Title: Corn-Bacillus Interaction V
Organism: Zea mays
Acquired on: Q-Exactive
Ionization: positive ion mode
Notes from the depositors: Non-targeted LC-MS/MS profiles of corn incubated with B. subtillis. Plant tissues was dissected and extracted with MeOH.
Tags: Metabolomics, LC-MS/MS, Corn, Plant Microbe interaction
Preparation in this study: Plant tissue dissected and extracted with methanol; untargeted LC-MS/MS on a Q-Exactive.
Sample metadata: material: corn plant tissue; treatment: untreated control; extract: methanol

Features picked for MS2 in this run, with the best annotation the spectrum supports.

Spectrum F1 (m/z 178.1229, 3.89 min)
strong (>30%): 119.0492 [C8H7O+ (C3H9N lost)] 150.0551 178.1227 [precursor]
medium (5-30%): 91.0543 [C7H7+ (C4H9NO lost)] 97.9914 116.0019
weak (<5%): 120.0525 122.0601 [C7H8NO+ (C4H8 lost)] 135.0315 151.0586
Best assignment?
Composition C11H16NO+; not identified further. Confidence 0.96.

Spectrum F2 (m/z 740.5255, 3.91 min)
strong (>30%): 81.0702 [C6H9+] 95.0856 [C7H11+] 306.2790 [C20H36NO+] 599.5033 [C39H67O4+] 600.5067
medium (5-30%): 93.0703 [C7H9+] 109.1026 121.1025 [C9H13+] 263.2418 337.2800
What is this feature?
Lipid: PE 36:4 (C41H74NO8P, [M+H]+).

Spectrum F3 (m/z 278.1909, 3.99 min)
strong (>30%): 91.0543 [C7H7+] 233.1327 [C18H17+ (C2H7N lost)] 238.1437 278.1901 [precursor]
medium (5-30%): 80.9482 105.0699 [C8H9+] 117.0700 [C9H9+] 149.0255 178.1227 191.0885
Best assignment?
Composition C20H24N+; not identified further. Confidence 1.00.

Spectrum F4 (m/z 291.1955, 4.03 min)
strong (>30%): 107.0856 [C8H11+] 133.1012 [C10H13+] 151.0756 [C9H11O2+] 151.1119 [C10H15O+] 179.1068 [C11H15O2+] 183.1381 [C11H19O2+] 207.1382 [C13H19O2+ (C5H8O lost)] 215.1278 229.1436 291.1951 [precursor]
What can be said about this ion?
Composition C18H27O3+; not identified further. Confidence 0.99.

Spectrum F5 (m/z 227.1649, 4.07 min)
strong (>30%): 81.0701 [C6H9+] 83.0858 [C6H11+] 90.9768 93.0700 [C7H9+] 95.0856 [C7H11+] 109.1013 [C8H13+] 135.1170 [C10H15+ (C3H8O3 lost)] 159.1171 [C12H15+ (CH8O3 lost)] 175.1484
medium (5-30%): 133.1012 [C10H13+ (C3H10O3 lost)]
What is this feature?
Composition C13H23O3+; not identified further. Confidence 1.00.

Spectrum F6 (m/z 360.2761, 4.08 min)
strong (>30%): 79.0545 [C6H7+] 81.0701 [C6H9+] 93.0700 [C7H9+] 95.0856 [C7H11+] 107.0856 [C8H11+] 121.1013 [C9H13+] 125.0963 [C8H13O+] 173.1178 [C9H17O3+] 227.1645 [C13H23O3+] 275.2005 [C18H27O2+ (CH11NO3 lost)]
What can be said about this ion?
C19H38NO5+; most likely C19H34O5 as [M+NH4]+. No structure assigned. Confidence 0.92.

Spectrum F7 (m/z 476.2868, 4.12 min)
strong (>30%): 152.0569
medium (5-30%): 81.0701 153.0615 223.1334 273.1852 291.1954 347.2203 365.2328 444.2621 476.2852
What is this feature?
Unknown.

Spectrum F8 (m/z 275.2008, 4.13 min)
strong (>30%): 105.0700 [C8H9+] 133.1013 [C10H13+] 275.2005 [precursor]
medium (5-30%): 81.0702 [C6H9+] 91.0543 [C7H7+] 93.0700 [C7H9+] 119.0870 145.1031 147.1168 [C11H15+] 210.9541
Which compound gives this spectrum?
Composition C18H27O2+; not identified further. Confidence 1.00.

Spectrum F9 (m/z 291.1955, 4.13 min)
strong (>30%): 81.0702 [C6H9+] 107.0857 [C8H11+] 111.0806 [C7H11O+] 149.0964 [C10H13O+] 151.0756 [C9H11O2+] 189.1275 [C13H17O+] 207.1382 [C13H19O2+ (C5H8O lost)] 233.1539 [C15H21O2+ (C3H6O lost)] 275.2005 291.1940 [precursor]
Annotation?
Composition C18H27O3+; not identified further. Confidence 0.99.

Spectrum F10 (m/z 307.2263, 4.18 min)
strong (>30%): 81.0711 [C6H9+] 107.0856 [C8H11+] 275.2003 [C18H27O2+ (CH4O lost)]
medium (5-30%): 83.0868 [C6H11+] 97.0660 [C6H9O+] 119.0856 [C9H11+] 133.1012 [C10H13+] 147.1169 [C11H15+] 276.2036 307.2257 [precursor]
Which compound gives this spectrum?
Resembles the [M+H-2H2O]+ spectrum of FA 18:2;O3 (m/z 293.2111); the precursor differs by +CH2. That gives C19H31O3+. Most simply one more CH2 (methylated form or homolog), position undetermined.

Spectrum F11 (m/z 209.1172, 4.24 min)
strong (>30%): 79.0545 [C6H7+] 81.0701 [C6H9+] 84.9599 93.0700 [C7H9+] 95.0856 [C7H11+] 107.0856 [C8H11+] 135.1169 [C10H15+ (C2H2O3 lost)] 145.1012 [C11H13+ (CH2O2 + H2O lost)] 163.1119 [C11H15O+ (CH2O2 lost)]
medium (5-30%): 143.9970
Annotation?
Composition C12H17O3+; not identified further. Confidence 1.00.

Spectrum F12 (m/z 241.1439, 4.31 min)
strong (>30%): 135.1169 [C10H15+] 163.1119 [C11H15O+ (C2H6O3 lost)] 200.1069 227.1280 [C12H19O4+ (CH2 lost)]
medium (5-30%): 95.0855 [C7H11+] 107.0857 [C8H11+] 145.1032 181.1251 209.1175 [C12H17O3+ (CH4O lost)] 228.1312
Which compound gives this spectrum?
C13H21O4+; most likely C13H20O4 as [M+H]+. No structure assigned. Confidence 0.92.

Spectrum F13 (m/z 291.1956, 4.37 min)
strong (>30%): 81.0701 [C6H9+] 119.0856 [C9H11+] 145.1013 [C11H13+] 147.0805 [C10H11O+] 273.1848 [C18H25O2+ (H2O lost)] 291.1948 [precursor]
medium (5-30%): 79.0544 [C6H7+] 93.0699 [C7H9+] 95.0857 [C7H11+] 107.0856 [C8H11+]
Which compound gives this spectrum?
Composition C18H27O3+; not identified further. Confidence 1.00.

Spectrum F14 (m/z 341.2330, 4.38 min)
strong (>30%): 81.0701 [C6H9+] 97.1013 [C7H13+] 123.0805 [C8H11O+] 125.0962 [C8H13O+] 137.0962 [C9H13O+] 189.1122 [C9H17O4+] 273.1846 [C18H25O2+ (CH8O3 lost)] 291.1951 [C18H27O3+ (CH6O2 lost)]
medium (5-30%): 111.0441 [C6H7O2+] 292.1985
Identity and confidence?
Composition C19H33O5+; not identified further. Confidence 0.99.

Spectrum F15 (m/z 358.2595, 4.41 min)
strong (>30%): 81.0701 [C6H9+] 125.0962 [C8H13O+] 137.0962 [C9H13O+] 189.1121 [C9H17O4+] 273.1849 [C18H25O2+ (CH11NO3 lost)] 291.1950 [C18H27O3+ (CH9NO2 lost)]
medium (5-30%): 97.1012 [C7H13+] 111.0440 [C6H7O2+] 123.0806 [C8H11O+] 292.1987
What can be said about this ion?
C19H36NO5+; most likely C19H32O5 as [M+NH4]+. No structure assigned. Confidence 0.98.

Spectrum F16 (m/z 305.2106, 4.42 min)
strong (>30%): 81.0701 [C6H9+] 95.0856 [C7H11+] 107.0855 [C8H11+] 109.0649 [C7H9O+] 119.0870 131.0857 [C10H11+] 149.0963 [C10H13O+] 273.1853 275.2004 [C18H27O2+ (CH2O lost)] 289.1797
Annotation?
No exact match. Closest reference: FA 18:3;O2 ([M+H-H2O]+ 293.2111), shifted by +12.0000 (+C). Ion formula C19H29O3+. Treat the relationship as a lead only.

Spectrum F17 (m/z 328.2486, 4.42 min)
strong (>30%): 97.1013 [C7H13+] 107.0856 [C8H11+] 125.0962 [C8H13O+] 189.1122 [C9H17O4+] 275.2002 [C18H27O2+ (2 H2O + NH3 lost)]
medium (5-30%): 79.0545 [C6H7+] 83.0865 [C6H11+] 93.0700 [C7H9+] 171.1021 [C9H15O3+] 276.2038
What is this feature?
C18H34NO4+; most likely C18H30O4 as [M+NH4]+. No structure assigned. Confidence 0.95.

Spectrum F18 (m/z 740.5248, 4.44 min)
strong (>30%): 81.0701 [C6H9+] 95.0856 [C7H11+] 306.2787 [C20H36NO+] 599.5040 [C39H67O4+] 600.5078 [C35H71NO4P+]
medium (5-30%): 83.0866 [C6H11+] 93.0709 [C7H9+] 109.1013 [C8H13+] 121.1028 337.2799
What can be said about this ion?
Level 3: PE 36:4 | C41H74NO8P | [M+H]+.

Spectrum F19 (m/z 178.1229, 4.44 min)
strong (>30%): 119.0492 [C8H7O+ (C3H9N lost)] 150.0550 178.1227 [precursor]
medium (5-30%): 91.0543 [C7H7+ (C4H9NO lost)] 97.9914 116.0019
weak (<5%): 120.0524 122.0600 [C7H8NO+ (C4H8 lost)] 135.0314 151.0585
What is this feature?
Composition C11H16NO+; not identified further. Confidence 0.96.

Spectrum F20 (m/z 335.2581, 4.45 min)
strong (>30%): 81.0701 [C6H9+] 93.0700 [C7H9+] 95.0856 [C7H11+] 107.0856 [C8H11+] 109.1013 [C8H13+] 121.1012 [C9H13+] 335.2578 [precursor]
medium (5-30%): 79.0545 [C6H7+] 135.1169 [C10H15+] 243.2108 [C18H27+ (C3H8O3 lost)]
Best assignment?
Composition C21H35O3+; not identified further. Confidence 1.00.

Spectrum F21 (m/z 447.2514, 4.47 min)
strong (>30%): 81.0701 [C6H9+] 95.0856 [C7H11+] 112.9999 [CH6O4P+] 335.2580 [C21H35O3+]
medium (5-30%): 93.0700 [C7H9+] 121.1013 [C9H13+] 169.0262 [C4H10O5P+] 243.2108 [C18H27+] 261.2211 [C18H29O+] 336.2613
Annotation?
C22H40O7P+; most likely C22H39O7P as [M+H]+. No structure assigned. Likely class: Glycerophospholipids. Confidence 0.98.
Chance of each structure for C22H39O7P [M+H]+: CCC=CCC=CCC=CCCCCCCCC(=O)OCC(O)COP(=O)(O)OC (in silico): 0.11 | CCC=CCC=CCC=CCCCCCCCC(=O)OC(CO)COP(=O)(O)OC (in silico): 0.04 | other: 0.85

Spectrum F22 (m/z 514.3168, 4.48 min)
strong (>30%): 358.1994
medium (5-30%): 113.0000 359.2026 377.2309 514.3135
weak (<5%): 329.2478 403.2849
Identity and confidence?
Not annotated.

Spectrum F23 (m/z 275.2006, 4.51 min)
strong (>30%): 105.0700 [C8H9+] 133.1012 [C10H13+] 275.2003 [precursor]
medium (5-30%): 81.0708 [C6H9+] 91.0543 [C7H7+] 93.0700 [C7H9+] 119.0856 [C9H11+] 145.1012 [C11H13+] 147.1169 [C11H15+] 159.1192
Which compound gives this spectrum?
Composition C18H27O2+; not identified further. Likely class: Fatty Acyls. Confidence 1.00.

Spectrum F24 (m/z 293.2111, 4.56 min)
strong (>30%): 105.0700 [C8H9+] 107.0856 [C8H11+] 275.2003 [C18H27O2+ (H2O lost)]
medium (5-30%): 79.0545 [C6H7+] 81.0701 [C6H9+] 93.0700 [C7H9+] 95.0502 [C6H7O+] 95.0856 [C7H11+] 133.1014 [C10H13+] 276.2034
Which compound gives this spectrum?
Composition C18H29O3+; not identified further. Likely class: Fatty Acyls. Confidence 0.99.

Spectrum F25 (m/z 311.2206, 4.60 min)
strong (>30%): 95.0492 [C6H7O+] 97.1013 [C7H13+] 125.0962 [C8H13O+] 149.0963 [C10H13O+] 163.1120 [C11H15O+] 189.1126 [C9H17O4+] 223.1331 [C13H19O3+ (C5H12O lost)] 275.2004 [C18H27O2+ (2 H2O lost)] 293.2105 [C18H29O3+ (H2O lost)]
medium (5-30%): 107.0856 [C8H11+]
Identity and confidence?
Composition C18H31O4+; not identified further. Confidence 0.97.

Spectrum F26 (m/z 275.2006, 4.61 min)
strong (>30%): 105.0700 [C8H9+] 119.0857 [C9H11+] 133.1013 [C10H13+] 275.2003 [precursor]
medium (5-30%): 121.1013 [C9H13+] 133.0649 [C9H9O+] 145.1014 [C11H13+] 147.1171 [C11H15+] 159.1170 [C12H15+] 173.1327 [C13H17+]
Which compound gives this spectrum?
Composition C18H27O2+; not identified further. Likely class: Fatty Acyls. Confidence 1.00.

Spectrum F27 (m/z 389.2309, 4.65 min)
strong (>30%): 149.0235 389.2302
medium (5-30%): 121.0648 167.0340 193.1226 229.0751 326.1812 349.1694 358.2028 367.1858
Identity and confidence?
Unknown.

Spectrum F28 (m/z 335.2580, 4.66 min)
strong (>30%): 81.0701 [C6H9+] 93.0700 [C7H9+] 95.0856 [C7H11+] 136.0524 [C8H8O2+•] 335.2570 [precursor]
medium (5-30%): 79.0544 [C6H7+] 107.0855 [C8H11+] 109.1012 [C8H13+] 121.1012 [C9H13+] 124.1123
What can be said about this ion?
Composition C21H35O3+; not identified further. Confidence 1.00.

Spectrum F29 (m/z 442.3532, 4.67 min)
strong (>30%): 286.2373 [C16H32NO3+]
medium (5-30%): 254.2115 [C15H28NO2+] 268.2271 [C16H30NO2+] 287.2406 424.3426 [C25H46NO4+ (H2O lost)] 442.3525 [precursor]
weak (<5%): 184.1331 255.2147
What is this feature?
Ion formula probably C25H48NO5+. Confidence 0.69.

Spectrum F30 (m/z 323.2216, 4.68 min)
strong (>30%): 81.0701 [C6H9+] 93.0700 [C7H9+] 95.0856 [C7H11+] 107.0856 [C8H11+] 111.0441 [C6H7O2+] 123.0805 [C8H11O+] 125.0961 [C8H13O+] 163.1120 [C11H15O+] 273.1848 291.1950
Annotation?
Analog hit: FA 18:3;O2 | [M+H-H2O]+ | delta +30.0106 | +CH2O. That gives C19H31O4+. The link is tentative.

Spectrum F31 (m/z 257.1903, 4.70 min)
strong (>30%): 121.1012 [C9H13+] 131.0856 [C10H11+] 145.1013 [C11H13+] 157.1016 [C12H13+] 159.1169 [C12H15+ (C6H10O lost)] 257.1903 [precursor]
medium (5-30%): 171.1170 [C13H15+ (C5H10O lost)] 173.1327 [C13H17+ (C5H8O lost)] 183.1171 [C14H15+ (C4H10O lost)] 239.1801 [C18H23+ (H2O lost)]
Annotation?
Composition C18H25O+; not identified further. Confidence 1.00.

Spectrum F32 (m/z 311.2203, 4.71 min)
strong (>30%): 81.0701 [C6H9+] 93.0701 [C7H9+] 95.0856 [C7H11+] 105.0700 [C8H9+] 107.0856 [C8H11+] 109.1014 [C8H13+] 119.0856 [C9H11+] 133.1013 [C10H13+] 275.2003 [C18H27O2+ (2 H2O lost)] 293.2103 [C18H29O3+ (H2O lost)]
Best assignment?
Composition C18H31O4+; not identified further. Confidence 1.00.

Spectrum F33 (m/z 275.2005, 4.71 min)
strong (>30%): 105.0700 [C8H9+] 119.0856 [C9H11+] 133.1012 [C10H13+] 275.2003 [precursor]
medium (5-30%): 81.0701 [C6H9+] 91.0543 [C7H7+] 93.0700 [C7H9+] 107.0856 [C8H11+] 145.1012 [C11H13+] 147.1169 [C11H15+]
Best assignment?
Composition C18H27O2+; not identified further. Likely class: Fatty Acyls. Confidence 1.00.

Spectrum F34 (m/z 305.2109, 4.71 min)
strong (>30%): 81.0701 [C6H9+] 95.0857 [C7H11+] 107.0856 [C8H11+] 119.0870 133.1014 [C10H13+] 135.0805 [C9H11O+] 149.0965 [C10H13O+] 273.1849 275.2002 [C18H27O2+ (CH2O lost)] 305.2095 [precursor]
Identity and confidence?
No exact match. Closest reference: FA 18:2;O3 ([M+H-2H2O]+ 293.2111), shifted by +12.0000 (+C). That gives C19H29O3+. The formula is firmer than the structure.

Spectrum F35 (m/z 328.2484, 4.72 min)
strong (>30%): 81.0701 [C6H9+] 93.0700 [C7H9+] 95.0856 [C7H11+] 105.0699 [C8H9+] 107.0857 [C8H11+] 109.1013 [C8H13+] 119.0857 [C9H11+] 133.1013 [C10H13+] 135.1169 [C10H15+] 275.2004 [C18H27O2+ (2 H2O + NH3 lost)]
Annotation?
Composition C18H34NO4+; not identified further. Confidence 1.00.

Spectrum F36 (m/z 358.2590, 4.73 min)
strong (>30%): 81.0701 [C6H9+] 93.0699 [C7H9+] 97.0649 [C6H9O+] 121.0649 [C8H9O+]
medium (5-30%): 79.0552 [C6H7+] 95.0855 [C7H11+] 105.0700 [C8H9+] 107.0868 [C8H11+] 133.1013 [C10H13+] 208.1365
Best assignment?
C19H36NO5+; most likely C19H32O5 as [M+NH4]+. No structure assigned. Confidence 0.92.

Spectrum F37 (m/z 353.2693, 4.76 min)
strong (>30%): 81.0701 [C6H9+] 93.0699 [C7H9+] 95.0856 [C7H11+] 107.0856 [C8H11+] 109.1012 [C8H13+] 121.1012 [C9H13+] 135.1169 [C10H15+] 149.1326 [C11H17+] 243.2107 [C18H27+] 261.2211 [C18H29O+ (C3H8O3 lost)]
What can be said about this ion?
Composition C21H37O4+; not identified further. Confidence 1.00.

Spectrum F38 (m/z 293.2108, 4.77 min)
strong (>30%): 81.0701 [C6H9+] 95.0856 [C7H11+] 105.0700 [C8H9+] 107.0856 [C8H11+] 109.1013 [C8H13+] 119.0857 [C9H11+] 133.1013 [C10H13+] 147.1170 [C11H15+] 275.2003 [C18H27O2+ (H2O lost)] 293.2104 [precursor]
What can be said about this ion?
Composition C18H29O3+; not identified further. Likely class: Fatty Acyls. Confidence 1.00.
